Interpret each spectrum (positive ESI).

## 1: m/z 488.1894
471.1637 [100.00] [C25H27O9+ (NH3 lost)]
385.0906 [90.82] [C20H17O8+ (C5H13NO lost)]
149.0229 [73.78] [C8H5O3+]
193.0490 [65.33] [C10H9O4+]
341.0647 [35.77] [C18H13O7+ (C7H17NO2 lost)]
217.0854 [27.08] [C13H13O3+]
261.1114 [25.54] [C15H17O4+]
403.1018 [23.22] [C20H19O9+ (C5H11N lost)]
199.0746 [16.99] [C13H11O2+]
427.1382 [9.33] [C23H23O8+ (C2H7NO lost)]
Call: Ion C25H30NO9+, likely [M+NH4]+ of C25H26O9; structure open. Observed at 1065 s.

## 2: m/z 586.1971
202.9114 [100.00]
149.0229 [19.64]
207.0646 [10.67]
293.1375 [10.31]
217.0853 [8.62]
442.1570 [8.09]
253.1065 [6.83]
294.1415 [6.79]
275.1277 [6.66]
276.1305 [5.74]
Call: Not annotated. Observed at 1089 s.

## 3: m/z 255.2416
130.1586 [100.00] [C8H20N+ (C7H11NO lost)]
255.2423 [80.18] [precursor]
156.1378 [16.80] [C9H18NO+ (C6H13N lost)]
57.0695 [2.01]
100.0752 [1.42]
118.0858 [1.18]
173.1646 [1.01]
Call: Ion C15H31N2O+, likely [M+H]+ of C15H30N2O; structure open. Class: Organic carbonic acids and derivatives. Observed at 1082 s.
Structure candidates for C15H30N2O [M+H]+, most likely first: 1,1-dibutyl-3-cyclohexylurea, CCCCN(CCCC)C(=O)NC1CCCCC1, p=32% | 3-cyclohexyl-1,1-bis(2-methylpropyl)urea, CC(C)CN(CC(C)C)C(=O)NC1CCCCC1, p=17% | none of these, p=51%

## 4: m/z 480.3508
115.0750 [100.00] [C6H11O2+]
157.1220 [84.33] [C9H17O2+]
57.0332 [45.12] [C3H5O+]
99.0800 [38.70] [C6H11O+]
97.0643 [17.10] [C6H9O+]
59.0488 [13.23] [C3H7O+]
149.0233 [9.38] [C8H5O3+]
81.0694 [9.08] [C6H9+]
101.0956 [8.60] [C6H13O+]
311.2572 [8.22]
Call: Ion C24H50NO8+, likely [M+NH4]+ of C24H46O8; structure open. Observed at 1031 s.

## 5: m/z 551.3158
551.3180 [100.00] [precursor]
519.2914 [39.89] [C27H44NaO8+ (CH4O lost)]
321.2028 [10.65] [C17H30NaO4+]
461.2860 [9.93] [C25H42NaO6+ (C3H6O3 lost)]
335.2180 [6.28] [C18H32NaO4+]
425.2136 [4.00] [C20H34NaO8+ (C8H14O lost)]
429.2601 [3.68] [C24H38NaO5+ (C4H10O4 lost)]
407.2026 [1.93] [C20H32NaO7+ (C8H16O2 lost)]
303.1916 [1.81] [C17H28NaO3+]
533.3057 [1.69] [C28H46NaO8+ (H2O lost)]
Call: Ion C28H48NaO9+, likely [M+Na]+ of C28H48O9; structure open. Observed at 1071 s.

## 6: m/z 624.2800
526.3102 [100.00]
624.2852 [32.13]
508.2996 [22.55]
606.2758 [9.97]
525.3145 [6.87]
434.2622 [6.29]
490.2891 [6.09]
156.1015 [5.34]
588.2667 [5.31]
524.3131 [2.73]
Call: Unassigned. Observed at 1068 s.

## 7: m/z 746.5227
131.0699 [100.00] [C6H11O3+]
59.0488 [24.29] [C3H7O+]
103.0749 [13.26] [C5H11O2+]
117.0906 [11.44] [C6H13O2+]
189.1120 [3.35]
175.1327 [3.28]
115.0750 [2.65]
149.0807 [1.84]
100.0751 [1.20]
99.0798 [1.09]
Call: Ion C36H76NO14+, likely [M+NH4]+ of C36H72O14; structure open. Class: Organooxygen compounds. Observed at 1052 s.
Structure candidates for C36H72O14 [M+NH4]+, most likely first: CC(O)COC(C)COC(C)COC(C)COC(C)COC(C)COC(C)COC(C)COC(C)COC(C)COC(C)COCCC(=O)O, p=16% | none of these, p=84%

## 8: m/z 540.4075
157.1218 [100.00] [C9H17O2+]
115.0749 [49.12] [C6H11O2+]
57.0331 [46.58] [C3H5O+]
99.0799 [37.77] [C6H11O+]
116.0701 [27.86]
59.0488 [27.54] [C3H7O+]
117.0905 [23.13] [C6H13O2+]
101.0956 [13.88] [C6H13O+]
81.0694 [11.34] [C6H9+]
215.1631 [6.46] [C12H23O3+]
Call: Composition C27H58NO9+; not identified further. Class: Organooxygen compounds. Observed at 1045 s.

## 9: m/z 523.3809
157.1218 [100.00] [C9H17O2+]
57.0331 [96.97] [C3H5O+]
115.0749 [81.45] [C6H11O2+]
99.0800 [54.25] [C6H11O+]
59.0488 [36.47] [C3H7O+]
117.0905 [25.54] [C6H13O2+]
81.0695 [17.93] [C6H9+]
97.0643 [12.82] [C6H9O+]
101.0954 [8.92] [C6H13O+]
341.0967 [5.08]
Call: Ion C27H55O9+, likely [M+H]+ of C27H54O9; structure open. Class: Organooxygen compounds. Observed at 1048 s.
Structure candidates, most likely first: PPG (9), CC(O)COC(C)COC(C)COC(C)COC(C)COC(C)COC(C)COC(C)COC(C)CO as [M+H-H2O]+, p=16% | C=CCOCC(C)OCC(C)OCC(C)OCC(C)OCC(C)OCC(C)OCC(C)OCC(C)O as [M+H]+ (in silico), p=14% | C=CCOC(C)COC(C)COC(C)COC(C)COC(C)COC(C)COC(C)COC(C)CO as [M+H]+ (in silico), p=3% | none of these, p=67%

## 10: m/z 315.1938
315.1953 [100.00] [precursor]
187.1115 [86.33] [C13H15O+ (C7H12O2 lost)]
269.1898 [13.60] [C19H25O+ (CH2O2 lost)]
227.1428 [5.55] [C16H19O+ (C4H8O2 lost)]
199.1115 [4.60] [C14H15O+ (C6H12O2 lost)]
273.1481 [2.09] [C17H21O3+ (C3H6 lost)]
213.1273 [2.01] [C15H17O+ (C5H10O2 lost)]
147.0803 [1.63] [C10H11O+ (C10H16O2 lost)]
251.1789 [1.44] [C19H23+ (CH2O2 + H2O lost)]
227.1774 [1.41]
Call: [M+H]+ of 1,4a-dimethyl-9-oxo-7-propan-2-yl-3,4,10,10a-tetrahydro-2H-phenanthrene-1-carboxylic acid (C20H26O3); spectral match. CC(C)c1ccc2c(c1)C(=O)CC1C(C)(C(=O)O)CCCC21C. Belongs to Lipids and lipid-like molecules > Prenol lipids. Observed at 1054 s.

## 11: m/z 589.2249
149.0229 [100.00] [C8H5O3+]
401.1222 [81.69] [C21H21O8+ (C9H16O4 lost)]
321.1686 [69.53] [C18H25O5+]
383.1112 [65.48] [C21H19O7+]
217.0852 [55.18] [C13H13O3+]
337.1273 [46.90] [C17H21O7+]
269.0647 [40.65] [C12H13O7+]
235.0957 [38.67] [C13H15O4+]
253.1063 [29.66] [C13H17O5+]
427.1365 [18.90] [C23H23O8+ (C7H14O4 lost)]
Call: Tentative composition C30H37O12+. Observed at 1019 s.

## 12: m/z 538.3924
157.1220 [100.00] [C9H17O2+]
115.0750 [65.09] [C6H11O2+]
57.0332 [47.56] [C3H5O+]
99.0800 [35.30] [C6H11O+]
59.0488 [9.64] [C3H7O+]
97.0643 [8.86] [C6H9O+]
81.0695 [7.98] [C6H9+]
101.0957 [6.58] [C6H13O+]
117.0905 [5.76] [C6H13O2+]
215.1635 [4.39] [C12H23O3+]
Call: Ion C27H56NO9+, likely [M+NH4]+ of C27H52O9; structure open. Class: Organooxygen compounds. Observed at 1078 s.

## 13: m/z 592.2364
117.0543 [100.00] [C5H9O3+]
293.1378 [95.26] [C16H21O5+]
207.0647 [73.68] [C11H11O4+]
415.1382 [70.17] [C22H23O8+ (C7H15NO4 lost)]
351.1427 [50.29] [C18H23O7+]
149.0230 [46.26] [C8H5O3+]
441.1534 [42.04] [C24H25O8+ (C5H13NO4 lost)]
283.0804 [35.91] [C13H15O7+]
217.0853 [26.39] [C13H13O3+]
373.0912 [26.27] [C19H17O8+]
Call: Ion C29H38NO12+, likely [M+NH4]+ of C29H34O12; structure open. Observed at 1038 s.

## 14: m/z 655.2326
655.2327 [100.00] [precursor]
403.1352 [50.93] [C19H24NaO8+]
305.0625 [43.09] [C13H14NaO7+]
539.1902 [15.81] [C29H31O10+ (C3H9NaO3 lost)]
511.1560 [3.64]
373.1603 [3.38] [C19H26NaO6+]
149.0231 [3.31] [C8H5O3+]
569.1609 [2.91] [C27H30NaO12+ (C5H10O lost)]
404.1394 [2.19]
351.1796 [2.14] [C19H27O6+]
Call: Ion C32H40NaO13+, likely [M+Na]+ of C32H40O13; structure open. Observed at 1077 s.

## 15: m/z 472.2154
145.0855 [100.00] [C7H13O3+]
73.0644 [81.40] [C4H9O+]
351.1428 [25.15] [C18H23O7+ (C4H11NO3 lost)]
221.0803 [18.77] [C12H13O4+]
87.0436 [9.08] [C4H7O2+]
311.1117 [7.78] [C15H19O7+ (C7H15NO3 lost)]
163.0385 [7.59] [C9H7O3+]
207.0641 [3.99]
149.0223 [2.61]
85.0643 [1.45]
Call: Ion C22H34NO10+, likely [M+NH4]+ of C22H30O10; structure open. Observed at 1030 s.

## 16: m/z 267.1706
98.9838 [100.00] [H4O4P+ (C12H24 lost)]
155.0465 [14.40] [C4H12O4P+ (C8H16 lost)]
116.9944 [11.14]
140.0104 [2.48]
211.1090 [2.00]
Call: C12H27O4P, seen as [M+H]+; assigned to Tributyl phosphate, CCCCOP(=O)(OCCCC)OCCCC. Class: Organic phosphoric acids and derivatives. Observed at 1069 s.
Structure candidates for C12H27O4P [M+H]+, most likely first: Tributyl phosphate, CCCCOP(=O)(OCCCC)OCCCC, p=90% | none of these, p=10%

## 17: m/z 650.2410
117.0541 [100.00] [C5H9O3+]
415.1368 [67.38] [C22H23O8+]
351.1421 [45.39] [C18H23O7+]
283.0801 [26.37] [C13H15O7+]
163.0382 [23.43] [C9H7O3+]
499.1584 [14.32] [C26H27O10+ (C5H13NO4 lost)]
217.0851 [13.06] [C13H13O3+]
543.1832 [12.96] [C28H31O11+ (C3H9NO3 lost)]
441.1518 [9.39] [C24H25O8+]
207.0648 [6.77] [C11H11O4+]
Call: Ion C31H40NO14+, likely [M+NH4]+ of C31H36O14; structure open. Observed at 1091 s.

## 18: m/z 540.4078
157.1218 [100.00] [C9H17O2+]
57.0331 [49.41] [C3H5O+]
99.0799 [37.48] [C6H11O+]
115.0748 [37.28] [C6H11O2+]
117.0905 [18.46] [C6H13O2+]
59.0487 [17.79] [C3H7O+]
81.0694 [11.80] [C6H9+]
101.0954 [9.25] [C6H13O+]
175.1325 [7.04] [C9H19O3+]
97.0644 [4.93] [C6H9O+]
Call: Ion C27H58NO9+, likely [M+NH4]+ of C27H54O9; structure open. Class: Organooxygen compounds. Observed at 1069 s.
Structure candidates for C27H54O9 [M+NH4]+, most likely first: C=CCOCC(C)OCC(C)OCC(C)OCC(C)OCC(C)OCC(C)OCC(C)OCC(C)O (in silico), p=19% | C=CCOC(C)COC(C)COC(C)COC(C)COC(C)COC(C)COC(C)COC(C)CO (in silico), p=3% | none of these, p=78%

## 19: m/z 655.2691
655.2704 [100.00] [precursor]
539.1870 [27.25] [C27H32NaO10+ (C6H12O2 lost)]
305.0990 [6.60] [C14H18NaO6+]
403.1718 [5.72] [C20H28NaO7+]
569.1990 [4.11]
149.0228 [3.67] [C8H5O3+]
540.1913 [3.02]
207.0650 [1.92] [C11H11O4+]
193.0487 [1.73] [C10H9O4+]
427.1401 [1.34]
Call: Ion C33H44NaO12+, likely [M+Na]+ of C33H44O12; structure open. Observed at 1039 s.

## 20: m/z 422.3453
239.1484 [100.00] [C10H23O6+ (C12H25N lost)]
133.0856 [98.14]
89.0593 [67.53]
111.1164 [25.73] [C8H15+]
177.1117 [20.81]
97.1008 [16.65] [C7H13+]
151.0961 [12.76] [C6H15O4+]
83.0852 [11.58] [C6H11+]
195.1222 [9.92] [C8H19O5+]
107.0699 [6.79] [C4H11O3+]
Call: Ion C22H48NO6+, likely [M+NH4]+ of C22H44O6; structure open. Class: Organooxygen compounds. Observed at 1092 s.
Structure candidates for C22H44O6 [M+NH4]+, most likely first: CCCCCCC=CCCCCOCCOCCOCCOCCOCCO (in silico), p=14% | none of these, p=86%

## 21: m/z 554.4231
133.0855 [100.00] [C6H13O3+]
89.0592 [79.98] [C4H9O2+]
177.1116 [28.74] [C8H17O4+]
111.1163 [21.22] [C8H15+]
371.2269 [11.89] [C16H35O9+ (C12H25N lost)]
97.1007 [11.74] [C7H13+]
107.0699 [7.71] [C4H11O3+]
83.0851 [7.51] [C6H11+]
327.1989 [5.00] [C14H31O8+]
87.0436 [4.99] [C4H7O2+]
Call: Ion C28H60NO9+, likely [M+NH4]+ of C28H56O9; structure open. Class: Organooxygen compounds. Observed at 1098 s.
Structure candidates for C28H56O9 [M+NH4]+, most likely first: CCCCCCC=CCCCCOCCOCCOCCOCCOCCOCCOCCOCCO, p=27% | OCCOCCOCCOCCOCCOCCOCCOCCOC1CCCCCCCCCCC1 (in silico), p=9% | none of these, p=64%

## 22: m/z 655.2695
655.2703 [100.00] [precursor]
403.1715 [29.47] [C20H28NaO7+]
539.1869 [27.49] [C27H32NaO10+ (C6H12O2 lost)]
305.0985 [26.73] [C14H18NaO6+]
149.0229 [10.24] [C8H5O3+]
373.1616 [5.91] [C19H26NaO6+]
540.1904 [4.64]
193.0494 [3.72] [C10H9O4+]
388.1442 [3.71]
569.1966 [3.51] [C28H34NaO11+ (C5H10O lost)]
Call: Ion C33H44NaO12+, likely [M+Na]+ of C33H44O12; structure open. Observed at 1061 s.

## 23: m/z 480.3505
157.1219 [100.00] [C9H17O2+]
115.0750 [67.87] [C6H11O2+]
57.0332 [51.81] [C3H5O+]
99.0800 [39.60] [C6H11O+]
97.0644 [10.46] [C6H9O+]
81.0695 [9.80] [C6H9+]
59.0489 [9.00] [C3H7O+]
101.0957 [5.51] [C6H13O+]
215.1638 [4.57] [C12H23O3+]
207.0643 [4.30] [C11H11O4+]
Call: Ion C24H50NO8+, likely [M+NH4]+ of C24H46O8; structure open. Observed at 1019 s.

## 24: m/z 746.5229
131.0699 [100.00] [C6H11O3+]
59.0488 [25.07] [C3H7O+]
117.0907 [16.56] [C6H13O2+]
103.0749 [8.29] [C5H11O2+]
175.1324 [6.02] [C9H19O3+]
189.1116 [3.52]
115.0749 [3.23]
57.0331 [1.74]
117.0546 [1.56]
149.0806 [1.37]
Call: Ion C36H76NO14+, likely [M+NH4]+ of C36H72O14; structure open. Class: Organooxygen compounds. Observed at 1037 s.
Structure candidates for C36H72O14 [M+NH4]+, most likely first: CC(O)COC(C)COC(C)COC(C)COC(C)COC(C)COC(C)COC(C)COC(C)COC(C)COC(C)COCCC(=O)O, p=16% | none of these, p=84%

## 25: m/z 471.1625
149.0231 [100.00] [C8H5O3+]
341.0650 [45.92] [C18H13O7+ (C7H14O2 lost)]
193.0492 [45.24] [C10H9O4+]
471.1637 [36.01] [precursor]
385.0911 [34.86] [C20H17O8+ (C5H10O lost)]
217.0855 [32.93] [C13H13O3+]
261.1117 [15.44] [C15H17O4+]
199.0751 [10.95] [C13H11O2+]
403.1016 [7.88] [C20H19O9+ (C5H8 lost)]
359.0756 [7.43] [C18H15O8+ (C7H12O lost)]
Call: Composition C25H27O9+; not identified further. This ion alone may not settle the call. Observed at 1066 s.

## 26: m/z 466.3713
133.0856 [100.00]
89.0593 [75.63]
283.1746 [56.59] [C12H27O7+ (C12H25N lost)]
177.1118 [30.25]
111.1164 [26.51] [C8H15+]
97.1008 [15.26] [C7H13+]
239.1485 [9.65] [C10H23O6+]
83.0851 [8.02] [C6H11+]
107.0699 [7.79] [C4H11O3+]
195.1224 [7.77] [C8H19O5+]
Call: Ion C24H52NO7+, likely [M+NH4]+ of C24H48O7; structure open. Class: Organooxygen compounds. Observed at 1093 s.
Structure candidates for C24H48O7 [M+NH4]+, most likely first: CCCCCCCCCCC=COCCOCCOCCOCCOCCOCCO (in silico), p=8% | OCCOCCOCCOCCOCCOCCOC1CCCCCCCCCCC1 (in silico), p=5% | none of these, p=87%

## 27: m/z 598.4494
157.1220 [100.00] [C9H17O2+]
57.0332 [53.03] [C3H5O+]
115.0750 [44.97] [C6H11O2+]
99.0801 [35.06] [C6H11O+]
117.0906 [20.40] [C6H13O2+]
59.0489 [19.27] [C3H7O+]
133.0856 [17.92] [C6H13O3+]
89.0593 [14.38] [C4H9O2+]
101.0957 [9.22] [C6H13O+]
81.0697 [7.04] [C6H9+]
Call: Ion C30H64NO10+, likely [M+NH4]+ of C30H60O10; structure open. Class: Organooxygen compounds. Observed at 1096 s.
Structure candidates for C30H60O10 [M+NH4]+, most likely first: C=CCOCC(C)OCC(C)OCC(C)OCC(C)OCC(C)OCC(C)OCC(C)OCC(C)OCC(C)O (in silico), p=18% | C=CCOC(C)COC(C)COC(C)COC(C)COC(C)COC(C)COC(C)COC(C)COC(C)CO (in silico), p=5% | none of these, p=77%

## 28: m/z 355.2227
199.0725 [100.00] [C6H16O5P+ (C10H20O lost)]
101.0957 [26.95] [C6H13O+]
143.0101 [21.36] [C2H8O5P+]
83.0851 [15.09] [C6H11+]
98.9837 [14.73] [H4O4P+]
255.1349 [10.98] [C10H24O5P+ (C6H12O lost)]
57.0701 [7.56] [C4H9+]
355.2258 [7.37] [precursor]
299.1613 [6.57] [C12H28O6P+ (C4H8 lost)]
124.9993 [6.23] [C2H6O4P+]
Call: Ion C16H36O6P+, likely [M+H]+ of C16H35O6P; structure open. Class: Organic phosphoric acids and derivatives. Observed at 1100 s.
Structure candidates for C16H35O6P [M+H]+, most likely first: CCCCOCCOP(=O)(OCCCC)OCCOCCCC (in silico), p=22% | none of these, p=78%

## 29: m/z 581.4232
157.1220 [100.00] [C9H17O2+]
57.0332 [84.72] [C3H5O+]
115.0750 [66.89] [C6H11O2+]
99.0801 [46.14] [C6H11O+]
59.0488 [33.06] [C3H7O+]
117.0908 [17.29] [C6H13O2+]
81.0695 [14.83] [C6H9+]
97.0642 [11.21] [C6H9O+]
101.0959 [7.83] [C6H13O+]
69.0700 [3.44]
Call: Composition C30H61O10+; not identified further. Class: Organooxygen compounds. Observed at 1099 s.

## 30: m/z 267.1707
98.9837 [100.00] [H4O4P+ (C12H24 lost)]
155.0464 [13.81] [C4H12O4P+ (C8H16 lost)]
116.9943 [11.98]
140.0104 [2.58]
211.1087 [2.23]
Call: C12H27O4P, seen as [M+H]+; assigned to Tributyl phosphate, CCCCOP(=O)(OCCCC)OCCCC. Class: Organic phosphoric acids and derivatives. Observed at 1070 s.
Structure candidates for C12H27O4P [M+H]+, most likely first: Tributyl phosphate, CCCCOP(=O)(OCCCC)OCCCC, p=90% | none of these, p=10%

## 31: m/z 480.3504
157.1217 [100.00] [C9H17O2+]
115.0748 [61.67] [C6H11O2+]
57.0331 [52.25] [C3H5O+]
99.0799 [36.04] [C6H11O+]
81.0693 [10.12] [C6H9+]
97.0642 [9.86] [C6H9O+]
59.0487 [9.52] [C3H7O+]
101.0956 [6.68] [C6H13O+]
117.0904 [4.32] [C6H13O2+]
215.1637 [3.79]
Call: Ion C24H50NO8+, likely [M+NH4]+ of C24H46O8; structure open. Observed at 1020 s.

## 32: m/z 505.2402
321.1685 [100.00] [C18H25O5+ (C9H12O4 lost)]
253.1062 [60.99] [C13H17O5+]
235.0957 [51.37] [C13H15O4+]
149.0229 [45.97] [C8H5O3+]
217.0851 [35.30] [C13H13O3+]
167.0333 [27.29] [C8H7O4+]
69.0694 [20.07] [C5H9+]
419.1690 [12.65] [C22H27O8+ (C5H10O lost)]
185.0801 [11.85] [C9H13O4+]
303.1580 [9.97] [C18H23O4+]
Call: Tentative composition C27H37O9+. Observed at 1023 s.

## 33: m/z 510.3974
133.0856 [100.00] [C6H13O3+]
89.0593 [72.31] [C4H9O2+]
177.1118 [27.64] [C8H17O4+]
327.2006 [25.88] [C14H31O8+ (C12H25N lost)]
111.1164 [20.72] [C8H15+]
97.1008 [12.87] [C7H13+]
83.0852 [8.07] [C6H11+]
107.0699 [7.89] [C4H11O3+]
283.1744 [6.52] [C12H27O7+]
239.1484 [5.44] [C10H23O6+]
Call: Ion C26H56NO8+, likely [M+NH4]+ of C26H52O8; structure open. Class: Organooxygen compounds. Observed at 1095 s.
Structure candidates for C26H52O8 [M+NH4]+, most likely first: CCCCCCCCC=CCCOCCOCCOCCOCCOCCOCCOCCO (in silico), p=12% | 2-decyl-1,4,7,10,13,16,19,22-octaoxacyclotetracosane, CCCCCCCCCCC1COCCOCCOCCOCCOCCOCCOCCO1, p=5% | none of these, p=83%

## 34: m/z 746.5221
131.0699 [100.00] [C6H11O3+]
59.0488 [24.66] [C3H7O+]
103.0749 [13.94] [C5H11O2+]
117.0906 [11.93] [C6H13O2+]
175.1323 [2.93]
189.1124 [2.33]
115.0750 [2.03]
149.0802 [1.40]
171.1006 [1.27]
233.1736 [1.24]
Call: Ion C36H76NO14+, likely [M+NH4]+ of C36H72O14; structure open. Class: Organooxygen compounds. Observed at 1054 s.
Structure candidates for C36H72O14 [M+NH4]+, most likely first: CC(O)COC(C)COC(C)COC(C)COC(C)COC(C)COC(C)COC(C)COC(C)COC(C)COC(C)COCCC(=O)O, p=16% | none of these, p=84%

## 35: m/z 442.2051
145.0856 [100.00] [C7H13O3+]
73.0644 [89.21] [C4H9O+]
321.1323 [43.90] [C17H21O6+ (C4H11NO3 lost)]
221.0804 [17.48] [C12H13O4+]
311.1116 [13.46] [C15H19O7+ (C6H13NO2 lost)]
281.1010 [11.02] [C14H17O6+ (C7H15NO3 lost)]
249.0752 [10.60] [C13H13O5+ (C8H19NO4 lost)]
149.0228 [8.34] [C8H5O3+]
87.0436 [7.83] [C4H7O2+]
163.0383 [4.92] [C9H7O3+]
Call: Ion C21H32NO9+, likely [M+NH4]+ of C21H28O9; structure open. Observed at 1063 s.

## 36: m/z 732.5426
117.0906 [100.00] [C6H13O2+]
59.0488 [73.54] [C3H7O+]
175.1324 [27.51] [C9H19O3+]
115.0749 [11.61] [C6H11O2+]
99.0801 [7.03] [C6H11O+]
233.1745 [6.49] [C12H25O4+]
57.0332 [5.04] [C3H5O+]
135.1013 [4.43] [C6H15O3+]
157.1217 [2.95]
101.0959 [2.81]
Call: C36H74O13, seen as [M+NH4]+; assigned to PPG (12), CC(O)COC(C)COC(C)COC(C)COC(C)COC(C)COC(C)COC(C)COC(C)COC(C)COC(C)COC(C)CO. Class: Organooxygen compounds. Observed at 1042 s.
Structure candidates for C36H74O13 [M+NH4]+, most likely first: PPG (12), CC(O)COC(C)COC(C)COC(C)COC(C)COC(C)COC(C)COC(C)COC(C)COC(C)COC(C)COC(C)CO, p=94% | none of these, p=6%

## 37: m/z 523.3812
157.1219 [100.00] [C9H17O2+]
57.0331 [99.32] [C3H5O+]
115.0749 [69.63] [C6H11O2+]
99.0800 [44.07] [C6H11O+]
59.0488 [43.85] [C3H7O+]
117.0906 [24.88] [C6H13O2+]
81.0695 [18.62] [C6H9+]
97.0642 [13.24] [C6H9O+]
101.0957 [7.76] [C6H13O+]
175.1326 [4.03] [C9H19O3+]
Call: Ion C27H55O9+, likely [M+H]+ of C27H54O9; structure open. Class: Organooxygen compounds. Observed at 1050 s.
Structure candidates, most likely first: PPG (9), CC(O)COC(C)COC(C)COC(C)COC(C)COC(C)COC(C)COC(C)COC(C)CO as [M+H-H2O]+, p=16% | C=CCOCC(C)OCC(C)OCC(C)OCC(C)OCC(C)OCC(C)OCC(C)OCC(C)O as [M+H]+ (in silico), p=14% | C=CCOC(C)COC(C)COC(C)COC(C)COC(C)COC(C)COC(C)COC(C)CO as [M+H]+ (in silico), p=3% | none of these, p=67%

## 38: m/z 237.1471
219.1375 [100.00] [C14H19O2+ (H2O lost)]
237.1466 [28.91] [precursor]
191.1426 [1.55]
177.1272 [1.39]
181.1222 [1.14]
147.0801 [1.12]
Call: Ion C14H21O3+, likely [M+H]+ of C14H20O3; structure open. Observed at 1072 s.
Structure candidates for C14H20O3 [M+H]+, most likely first: 4-(1-adamantyl)-4-oxobutanoic acid, O=C(O)CCC(=O)C12CC3CC(CC(C3)C1)C2, p=7% | Cc1c2oc(c1C)CCC(=O)OCCCCC2, p=3% | none of these, p=90%

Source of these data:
Source given for the study: environmental samples
Instrument: LTQ Orbitrap Elite
Material: bulk seawater dissolved organic matter
Extract: solid phase extraction, PPL 200 mg
Title: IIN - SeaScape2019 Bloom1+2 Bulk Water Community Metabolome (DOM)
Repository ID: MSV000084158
